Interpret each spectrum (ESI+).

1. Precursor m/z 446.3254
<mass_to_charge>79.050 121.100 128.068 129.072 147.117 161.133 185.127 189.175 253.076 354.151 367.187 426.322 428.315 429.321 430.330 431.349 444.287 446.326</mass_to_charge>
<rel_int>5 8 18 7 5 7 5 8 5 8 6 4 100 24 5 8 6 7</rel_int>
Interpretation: The ion is C27H44NO4+. Class: Steroids and steroid derivatives. RT 3.0 min.
Fragment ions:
  446.326 C27H44NO4+ (precursor)
  428.315 C27H42NO3+ (loss of H2O)
  161.133 C12H17+
  147.117 C11H15+
  121.100 C9H13+

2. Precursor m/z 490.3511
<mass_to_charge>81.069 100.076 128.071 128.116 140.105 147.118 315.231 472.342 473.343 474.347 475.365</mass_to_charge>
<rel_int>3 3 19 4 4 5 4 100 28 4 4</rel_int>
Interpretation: The ion is C29H48NO5+. RT 2.9 min.
Fragment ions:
  472.342 C29H46NO4+ (loss of H2O)
  140.105 C8H14NO+
  128.071 C6H10NO2+

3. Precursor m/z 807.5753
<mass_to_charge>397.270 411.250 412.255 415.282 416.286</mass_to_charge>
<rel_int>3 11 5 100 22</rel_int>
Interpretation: The ion is C48H80NaO8+. Class: Steroids and steroid derivatives. RT 3.9 min.

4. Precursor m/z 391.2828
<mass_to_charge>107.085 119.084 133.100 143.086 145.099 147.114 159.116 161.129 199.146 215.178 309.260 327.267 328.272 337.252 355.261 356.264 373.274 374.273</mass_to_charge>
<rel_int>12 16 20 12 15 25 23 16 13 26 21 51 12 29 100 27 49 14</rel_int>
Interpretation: Likely formula C24H38O4 ([M+H]+, ion C24H39O4+). Class: Steroids and steroid derivatives. RT 3.7 min.
Ranked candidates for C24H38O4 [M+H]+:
  12-Ketolithocholic acid, CC(CCC(=O)O)C1CCC2C3CCC4CC(O)CCC4(C)C3CC(=O)C12C 24%
  7beta-Hydroxy-12-oxo-5beta-cholan-24-oic Acid, CC(CCC(=O)O)C1CCC2C3C(O)CC4CCCCC4(C)C3CC(=O)C12C 5%
  CC(CC(O)C(=O)O)C1CCC2C3CCC4CCCCC4(C)C3CC(=O)C12C 4%
  3beta-Hydroxy-11-oxo-5beta-cholan-24-oic Acid, CC(CCC(=O)O)C1CCC2C3CCC4CC(O)CCC4(C)C3C(=O)CC12C 4%
  CC(CCC(=O)O)C1CCC2C3CCC4CCCCC4(C)C3C(=O)C(O)C12C 4%
  something else 59%
Fragment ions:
  373.274 C24H37O3+ (loss of H2O)
  355.261 C24H35O2+ (loss of 2 H2O)
  337.252 C24H33O+ (loss of 3 H2O)
  327.267 C23H35O+ (loss of CH2O2 + H2O)
  215.178 C16H23+
  199.146 C15H19+
  159.116 C12H15+
  143.086 C11H11+
  133.100 C10H13+
  119.084 C9H11+
  107.085 C8H11+

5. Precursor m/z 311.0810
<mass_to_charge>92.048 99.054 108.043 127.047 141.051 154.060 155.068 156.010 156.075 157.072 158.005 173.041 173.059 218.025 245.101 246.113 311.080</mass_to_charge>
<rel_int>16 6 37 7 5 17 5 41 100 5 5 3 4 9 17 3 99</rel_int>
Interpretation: Formula C12H14N4O4S, ion [M+H]+. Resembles Sulfadimethoxine (COc1cc(NS(=O)(=O)c2ccc(N)cc2)nc(OC)n1) but not peak for peak; possibly an isomer. Could also be Sulfadoxine (COc1ncnc(NS(=O)(=O)c2ccc(N)cc2)c1OC). Class: Benzene and substituted derivatives. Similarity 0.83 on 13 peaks. RT 2.9 min.
Fragment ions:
  311.080 C12H15N4O4S+ (precursor)
  245.101 C12H13N4O2+ (loss of H2O2S)
  218.025 C11H8NO2S+ (loss of CH7N3O2)
  156.075 C6H10N3O2+
  156.010 C6H6NO2S+
  154.060 C6H8N3O2+
  108.043 C6H6NO+
  92.048 C6H6N+

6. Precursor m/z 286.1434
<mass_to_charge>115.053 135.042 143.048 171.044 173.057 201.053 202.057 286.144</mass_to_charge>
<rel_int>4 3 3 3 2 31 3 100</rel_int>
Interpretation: [M+H]+, C17H19NO3, O=C(C=CC=Cc1ccc2c(c1)OCO2)N1CCCCC1, Piperine [level 2]. Class: Alkaloids and derivatives. RT 3.8 min.
Fragment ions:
  286.144 C17H20NO3+ (precursor)
  201.053 C12H9O3+ from *C(=O)C=CC=Cc1ccc2c(c1)OCO2
  171.044 C11H7O2+
  143.048 C10H7O+
  135.042 C8H7O2+
  115.053 C9H7+

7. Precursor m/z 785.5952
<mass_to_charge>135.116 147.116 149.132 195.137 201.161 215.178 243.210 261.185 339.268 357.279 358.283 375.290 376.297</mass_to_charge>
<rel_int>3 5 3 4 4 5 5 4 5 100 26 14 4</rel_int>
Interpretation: The ion is C48H81O8+. Class: Steroids and steroid derivatives. RT 3.8 min.
Ranked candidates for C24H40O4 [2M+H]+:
  ChenoDeoxyCholic acid, CC(CCC(=O)O)C1CCC2C3C(O)CC4CC(O)CCC4(C)C3CCC12C 30%
  Hyodeoxycholic acid, CC(CCC(=O)O)C1CCC2C3CC(O)C4CC(O)CCC4(C)C3CCC12C 6%
  something else 64%
Fragment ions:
  375.290 C24H39O3+
  357.279 C24H37O2+
  339.268 C24H35O+
  243.210 C18H27+
  215.178 C16H23+
  201.161 C15H21+
  147.116 C11H15+

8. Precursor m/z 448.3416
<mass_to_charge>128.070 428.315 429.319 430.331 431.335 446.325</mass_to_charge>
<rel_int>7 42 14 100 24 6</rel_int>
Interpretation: The ion is C27H46NO4+. Class: Steroids and steroid derivatives. RT 2.9 min.
Fragment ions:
  430.331 C27H44NO3+ (loss of H2O)
  128.070 C6H10NO2+

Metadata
Sample origin: Homo sapiens
Instrument: maXis
Method: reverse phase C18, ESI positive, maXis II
Extract: methanol-water (1:1)
Material: feces
Clinical group: liver cirrhosis
Study: twin study
